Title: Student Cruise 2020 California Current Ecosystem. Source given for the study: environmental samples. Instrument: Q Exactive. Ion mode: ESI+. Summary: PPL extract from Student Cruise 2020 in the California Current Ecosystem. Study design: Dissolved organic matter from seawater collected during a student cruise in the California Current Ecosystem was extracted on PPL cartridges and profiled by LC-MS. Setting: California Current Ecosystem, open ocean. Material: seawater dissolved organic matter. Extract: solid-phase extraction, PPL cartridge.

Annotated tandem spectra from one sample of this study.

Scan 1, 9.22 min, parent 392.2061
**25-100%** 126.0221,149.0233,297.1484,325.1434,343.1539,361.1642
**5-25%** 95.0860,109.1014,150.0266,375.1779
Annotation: Ion C21H30NO6+, likely [M+NH4]+ of C21H26O6; structure open.
Peak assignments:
- 361.1642 C20H25O6+ (CH5N lost)
- 343.1539 C20H23O5+ (CH7NO lost)
- 325.1434 C20H21O4+ (CH9NO2 lost)
- 297.1484 C19H21O3+ (C2H9NO3 lost)
- 149.0233 C8H5O3+
- 109.1014 C8H13+
- 95.0860 C7H11+

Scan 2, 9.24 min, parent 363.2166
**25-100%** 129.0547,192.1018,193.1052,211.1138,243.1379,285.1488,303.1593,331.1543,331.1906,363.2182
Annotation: Ion formula C21H31O5+; adduct and structure open.
Peak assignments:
- 363.2182 C21H31O5+ precursor
- 331.1906 C20H27O4+ (CH4O lost)
- 303.1593 C18H23O4+ (C3H8O lost)
- 285.1488 C18H21O3+ (C3H10O2 lost)
- 243.1379 C16H19O2+
- 129.0547 C6H9O3+

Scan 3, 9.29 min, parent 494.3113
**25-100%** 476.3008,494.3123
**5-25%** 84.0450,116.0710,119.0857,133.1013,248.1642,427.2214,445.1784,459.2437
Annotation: Ion formula C27H44NO7+; adduct and structure open.
Peak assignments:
- 494.3123 C27H44NO7+ precursor
- 476.3008 C27H42NO6+ (H2O lost)
- 248.1642 C15H22NO2+
- 133.1013 C10H13+
- 119.0857 C9H11+
- 116.0710 C5H10NO2+
- 84.0450 C4H6NO+

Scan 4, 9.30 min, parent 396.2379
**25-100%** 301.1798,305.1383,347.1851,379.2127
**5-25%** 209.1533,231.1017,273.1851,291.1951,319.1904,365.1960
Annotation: Ion C21H34NO6+, likely [M+NH4]+ of C21H30O6; structure open.
Peak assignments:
- 379.2127 C21H31O6+ (NH3 lost)
- 365.1960 C20H29O6+ (CH5N lost)
- 347.1851 C20H27O5+ (CH7NO lost)
- 319.1904 C19H27O4+ (C2H7NO2 lost)
- 301.1798 C19H25O3+ (C2H9NO3 lost)
- 291.1951 C18H27O3+
- 273.1851 C18H25O2+
- 209.1533 C13H21O2+

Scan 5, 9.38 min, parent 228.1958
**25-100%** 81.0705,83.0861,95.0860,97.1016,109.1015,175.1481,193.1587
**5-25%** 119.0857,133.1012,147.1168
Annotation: Ion formula C13H26NO2+; adduct and structure open. Class: Fatty Acyls.
Peak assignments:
- 193.1587 C13H21O+ (H2O + NH3 lost)
- 175.1481 C13H19+ (2 H2O + NH3 lost)
- 147.1168 C11H15+ (C2H11NO2 lost)
- 133.1012 C10H13+ (C3H13NO2 lost)
- 119.0857 C9H11+
- 109.1015 C8H13+
- 97.1016 C7H13+
- 95.0860 C7H11+
- 83.0861 C6H11+
- 81.0705 C6H9+

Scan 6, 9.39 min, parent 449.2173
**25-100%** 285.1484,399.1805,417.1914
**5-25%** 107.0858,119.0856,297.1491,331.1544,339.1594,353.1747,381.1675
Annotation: Ion C24H33O8+, likely [M+H]+ of C24H32O8; structure open.
Peak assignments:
- 417.1914 C23H29O7+ (CH4O lost)
- 399.1805 C23H27O6+ (CH6O2 lost)
- 353.1747 C22H25O4+ (C2H8O4 lost)
- 339.1594 C21H23O4+
- 331.1544 C19H23O5+
- 297.1491 C19H21O3+
- 285.1484 C18H21O3+
- 119.0856 C9H11+
- 107.0858 C8H11+

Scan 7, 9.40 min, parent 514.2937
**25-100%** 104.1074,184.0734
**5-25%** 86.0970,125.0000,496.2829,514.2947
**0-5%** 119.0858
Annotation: Fragments are those of a lysophosphatidylcholine. Mass fits LPC 18:5, C26H44NO7P, as [M+H]+.
Peak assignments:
- 514.2947 C26H45NO7P+ precursor
- 496.2829 C26H43NO6P+ (H2O lost)
- 184.0734 C5H15NO4P+
- 125.0000 C2H6O4P+
- 104.1074 C5H14NO+
- 86.0970 C5H12N+

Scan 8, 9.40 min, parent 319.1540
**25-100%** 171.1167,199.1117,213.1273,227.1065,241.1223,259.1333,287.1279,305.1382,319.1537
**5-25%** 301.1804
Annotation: Ion formula C18H23O5+; adduct and structure open.
Peak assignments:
- 319.1537 C18H23O5+ precursor
- 305.1382 C17H21O5+ (CH2 lost)
- 287.1279 C17H19O4+ (CH4O lost)
- 259.1333 C16H19O3+ (C2H4O2 lost)
- 241.1223 C16H17O2+ (C2H6O3 lost)
- 227.1065 C15H15O2+ (C3H8O3 lost)
- 213.1273 C15H17O+
- 199.1117 C14H15O+
- 171.1167 C13H15+

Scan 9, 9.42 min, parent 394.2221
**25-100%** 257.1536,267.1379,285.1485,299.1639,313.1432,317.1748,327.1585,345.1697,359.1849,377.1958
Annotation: Ion C21H32NO6+, likely [M+NH4]+ of C21H28O6; structure open.
Peak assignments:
- 377.1958 C21H29O6+ (NH3 lost)
- 359.1849 C21H27O5+ (H2O + NH3 lost)
- 345.1697 C20H25O5+ (CH7NO lost)
- 317.1748 C19H25O4+ (C2H7NO2 lost)
- 313.1432 C19H21O4+ (C2H11NO2 lost)
- 299.1639 C19H23O3+ (C2H9NO3 lost)
- 285.1485 C18H21O3+
- 267.1379 C18H19O2+
- 257.1536 C17H21O2+

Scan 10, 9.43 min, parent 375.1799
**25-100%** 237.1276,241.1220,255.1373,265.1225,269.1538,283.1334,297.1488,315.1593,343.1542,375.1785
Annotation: No confident match or formula.

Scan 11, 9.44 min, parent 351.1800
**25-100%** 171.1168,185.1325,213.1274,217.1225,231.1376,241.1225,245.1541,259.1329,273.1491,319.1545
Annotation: Unknown.

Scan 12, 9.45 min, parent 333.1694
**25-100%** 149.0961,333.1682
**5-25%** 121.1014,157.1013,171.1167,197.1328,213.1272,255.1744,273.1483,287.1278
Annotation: Ion formula C19H25O5+; adduct and structure open.
Peak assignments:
- 333.1682 C19H25O5+ precursor
- 287.1278 C17H19O4+ (C2H6O lost)
- 273.1483 C17H21O3+ (C2H4O2 lost)
- 255.1744 C18H23O+ (CH2O4 lost)
- 213.1272 C15H17O+
- 197.1328 C15H17+
- 171.1167 C13H15+
- 157.1013 C12H13+
- 149.0961 C10H13O+
- 121.1014 C9H13+

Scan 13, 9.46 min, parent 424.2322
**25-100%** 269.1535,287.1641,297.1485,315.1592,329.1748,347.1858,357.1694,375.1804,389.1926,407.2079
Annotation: Ion C22H34NO7+, likely [M+NH4]+ of C22H30O7; structure open.
Peak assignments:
- 407.2079 C22H31O7+ (NH3 lost)
- 375.1804 C21H27O6+ (CH7NO lost)
- 357.1694 C21H25O5+ (CH9NO2 lost)
- 347.1858 C20H27O5+ (C2H7NO2 lost)
- 329.1748 C20H25O4+ (C2H9NO3 lost)
- 315.1592 C19H23O4+
- 297.1485 C19H21O3+
- 287.1641 C18H23O3+

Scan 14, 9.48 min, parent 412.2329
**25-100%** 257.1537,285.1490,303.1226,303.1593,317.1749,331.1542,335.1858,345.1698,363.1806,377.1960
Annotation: Ion C21H34NO7+, likely [M+NH4]+ of C21H30O7; structure open.
Peak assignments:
- 377.1960 C21H29O6+ (H2O + NH3 lost)
- 363.1806 C20H27O6+ (CH7NO lost)
- 345.1698 C20H25O5+ (CH9NO2 lost)
- 335.1858 C19H27O5+ (C2H7NO2 lost)
- 331.1542 C19H23O5+ (C2H11NO2 lost)
- 317.1749 C19H25O4+ (C2H9NO3 lost)
- 303.1593 C18H23O4+
- 285.1490 C18H21O3+

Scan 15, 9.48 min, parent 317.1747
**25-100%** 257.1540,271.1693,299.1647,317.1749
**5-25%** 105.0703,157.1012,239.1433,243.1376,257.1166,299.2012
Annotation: Ion formula C19H25O4+; adduct and structure open.
Peak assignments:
- 317.1749 C19H25O4+ precursor
- 299.1647 C19H23O3+ (H2O lost)
- 271.1693 C18H23O2+ (CH2O2 lost)
- 257.1540 C17H21O2+ (C2H4O2 lost)
- 243.1376 C16H19O2+ (C3H6O2 lost)
- 239.1433 C17H19O+ (C2H6O3 lost)
- 157.1012 C12H13+
- 105.0703 C8H9+

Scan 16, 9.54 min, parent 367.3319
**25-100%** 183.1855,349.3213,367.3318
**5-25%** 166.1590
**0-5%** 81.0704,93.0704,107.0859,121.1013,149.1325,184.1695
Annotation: Ion formula C22H43N2O2+; adduct and structure open.
Peak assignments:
- 367.3318 C22H43N2O2+ precursor
- 349.3213 C22H41N2O+ (H2O lost)
- 184.1695 C11H22NO+
- 183.1855 C11H23N2+
- 166.1590 C11H20N+
- 149.1325 C11H17+

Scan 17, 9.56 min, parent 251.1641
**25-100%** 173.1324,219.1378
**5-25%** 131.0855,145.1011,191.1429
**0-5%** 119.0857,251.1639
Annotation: Ion formula C15H23O3+; adduct and structure open.
Peak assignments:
- 251.1639 C15H23O3+ precursor
- 219.1378 C14H19O2+ (CH4O lost)
- 191.1429 C13H19O+ (C2H4O2 lost)
- 173.1324 C13H17+ (C2H6O3 lost)
- 145.1011 C11H13+
- 131.0855 C10H11+

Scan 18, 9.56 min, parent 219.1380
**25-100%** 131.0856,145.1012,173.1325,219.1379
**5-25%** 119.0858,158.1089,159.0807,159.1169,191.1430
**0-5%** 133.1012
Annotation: Ion formula C14H19O2+; adduct and structure open.
Peak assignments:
- 219.1379 C14H19O2+ precursor
- 191.1430 C13H19O+ (CO lost)
- 173.1325 C13H17+ (CH2O2 lost)
- 159.1169 C12H15+ (C2H4O2 lost)
- 159.0807 C11H11O+ (C3H8O lost)
- 145.1012 C11H13+ (C3H6O2 lost)
- 133.1012 C10H13+ (C4H6O2 lost)
- 131.0856 C10H11+ (C4H8O2 lost)
- 119.0858 C9H11+

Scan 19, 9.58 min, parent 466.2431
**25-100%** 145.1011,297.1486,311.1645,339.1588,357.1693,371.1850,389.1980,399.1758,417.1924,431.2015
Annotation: Ion C24H36NO8+, likely [M+NH4]+ of C24H32O8; structure open.
Peak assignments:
- 417.1924 C23H29O7+ (CH7NO lost)
- 389.1980 C22H29O6+ (C2H7NO2 lost)
- 371.1850 C22H27O5+ (C2H9NO3 lost)
- 357.1693 C21H25O5+
- 339.1588 C21H23O4+
- 145.1011 C11H13+

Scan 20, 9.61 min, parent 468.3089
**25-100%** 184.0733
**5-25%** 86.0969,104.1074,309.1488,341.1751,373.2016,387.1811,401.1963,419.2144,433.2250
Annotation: lysophosphatidylcholine; LPC 14:0; C22H46NO7P; [M+H]+.
Peak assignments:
- 184.0733 C5H15NO4P+
- 104.1074 C5H14NO+
- 86.0969 C5H12N+

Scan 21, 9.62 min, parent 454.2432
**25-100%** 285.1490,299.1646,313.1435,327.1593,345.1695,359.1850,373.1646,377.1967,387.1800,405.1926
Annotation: Ion C23H36NO8+, likely [M+NH4]+ of C23H32O8; structure open.
Peak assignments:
- 405.1926 C22H29O7+ (CH7NO lost)
- 387.1800 C22H27O6+ (CH9NO2 lost)
- 377.1967 C21H29O6+ (C2H7NO2 lost)
- 373.1646 C21H25O6+ (C2H11NO2 lost)
- 359.1850 C21H27O5+ (C2H9NO3 lost)
- 345.1695 C20H25O5+
- 327.1593 C20H23O4+

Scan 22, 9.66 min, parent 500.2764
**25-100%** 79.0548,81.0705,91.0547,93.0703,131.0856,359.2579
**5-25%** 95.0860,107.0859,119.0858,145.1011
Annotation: [M+H]+ of LPE 20:5, C25H42NO7P (rule-based lipid annotation).
Peak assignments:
- 359.2579 C23H35O3+
- 145.1011 C11H13+
- 131.0856 C10H11+
- 119.0858 C9H11+
- 107.0859 C8H11+
- 95.0860 C7H11+
- 93.0703 C7H9+
- 91.0547 C7H7+
- 81.0705 C6H9+
- 79.0548 C6H7+

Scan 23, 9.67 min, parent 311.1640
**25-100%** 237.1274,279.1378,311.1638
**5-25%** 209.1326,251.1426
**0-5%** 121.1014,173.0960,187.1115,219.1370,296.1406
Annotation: Ion formula C20H23O3+; adduct and structure open.
Peak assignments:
- 311.1638 C20H23O3+ precursor
- 279.1378 C19H19O2+ (CH4O lost)
- 251.1426 C18H19O+ (C2H4O2 lost)
- 237.1274 C17H17O+ (C3H6O2 lost)
- 209.1326 C16H17+

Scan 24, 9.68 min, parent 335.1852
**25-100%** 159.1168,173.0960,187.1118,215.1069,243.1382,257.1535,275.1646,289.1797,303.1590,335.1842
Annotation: Ion formula C19H27O5+; adduct and structure open.
Peak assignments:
- 335.1842 C19H27O5+ precursor
- 303.1590 C18H23O4+ (CH4O lost)
- 289.1797 C18H25O3+ (CH2O2 lost)
- 275.1646 C17H23O3+ (C2H4O2 lost)
- 257.1535 C17H21O2+ (C2H6O3 lost)
- 243.1382 C16H19O2+ (C3H8O3 lost)
- 215.1069 C14H15O2+
- 187.1118 C13H15O+
- 173.0960 C12H13O+
- 159.1168 C12H15+

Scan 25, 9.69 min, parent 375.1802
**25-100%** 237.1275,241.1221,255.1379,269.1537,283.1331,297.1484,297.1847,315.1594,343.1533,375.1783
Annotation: Not annotated.

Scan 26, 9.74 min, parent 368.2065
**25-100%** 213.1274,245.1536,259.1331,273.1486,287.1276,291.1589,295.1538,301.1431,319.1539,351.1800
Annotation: Ion C19H30NO6+, likely [M+NH4]+ of C19H26O6; structure open.
Peak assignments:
- 351.1800 C19H27O6+ (NH3 lost)
- 319.1539 C18H23O5+ (CH7NO lost)
- 301.1431 C18H21O4+ (CH9NO2 lost)
- 295.1538 C16H23O5+ (C3H7NO lost)
- 291.1589 C17H23O4+ (C2H7NO2 lost)
- 287.1276 C17H19O4+ (C2H11NO2 lost)
- 273.1486 C17H21O3+ (C2H9NO3 lost)
- 259.1331 C16H19O3+
- 245.1536 C16H21O2+

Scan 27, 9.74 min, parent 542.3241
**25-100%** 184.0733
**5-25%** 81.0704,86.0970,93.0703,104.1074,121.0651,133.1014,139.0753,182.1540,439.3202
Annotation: lysophosphatidylcholine; LPC 20:5; C28H48NO7P; [M+H]+.
Peak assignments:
- 184.0733 C5H15NO4P+
- 182.1540 C11H20NO+
- 139.0753 C8H11O2+
- 133.1014 C10H13+
- 121.0651 C8H9O+
- 104.1074 C5H14NO+
- 93.0703 C7H9+
- 86.0970 C5H12N+
- 81.0704 C6H9+

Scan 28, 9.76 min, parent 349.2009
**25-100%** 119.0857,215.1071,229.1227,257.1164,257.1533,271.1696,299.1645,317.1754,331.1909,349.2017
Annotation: Ion formula C20H29O5+; adduct and structure open.
Peak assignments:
- 349.2017 C20H29O5+ precursor
- 331.1909 C20H27O4+ (H2O lost)
- 317.1754 C19H25O4+ (CH4O lost)
- 299.1645 C19H23O3+ (CH6O2 lost)
- 271.1696 C18H23O2+ (C2H6O3 lost)
- 257.1533 C17H21O2+ (C3H8O3 lost)
- 229.1227 C15H17O2+
- 215.1071 C14H15O2+
- 119.0857 C9H11+

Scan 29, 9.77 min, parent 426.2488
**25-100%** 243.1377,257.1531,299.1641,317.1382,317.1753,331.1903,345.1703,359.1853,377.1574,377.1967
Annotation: Ion C22H36NO7+, likely [M+NH4]+ of C22H32O7; structure open.
Peak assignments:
- 377.1967 C21H29O6+ (CH7NO lost)
- 359.1853 C21H27O5+ (CH9NO2 lost)
- 345.1703 C20H25O5+ (C2H11NO2 lost)
- 331.1903 C20H27O4+ (C2H9NO3 lost)
- 317.1753 C19H25O4+
- 299.1641 C19H23O3+

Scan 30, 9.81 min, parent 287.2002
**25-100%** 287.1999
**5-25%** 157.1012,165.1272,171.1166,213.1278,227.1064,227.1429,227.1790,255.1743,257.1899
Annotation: Ion formula C19H27O2+; adduct and structure open.
Peak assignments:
- 287.1999 C19H27O2+ precursor
- 257.1899 C18H25O+ (CH2O lost)
- 255.1743 C18H23O+ (CH4O lost)
- 227.1790 C17H23+ (C2H4O2 lost)
- 227.1429 C16H19O+ (C3H8O lost)
- 213.1278 C15H17O+ (C4H10O lost)
- 171.1166 C13H15+
- 165.1272 C11H17O+
- 157.1012 C12H13+
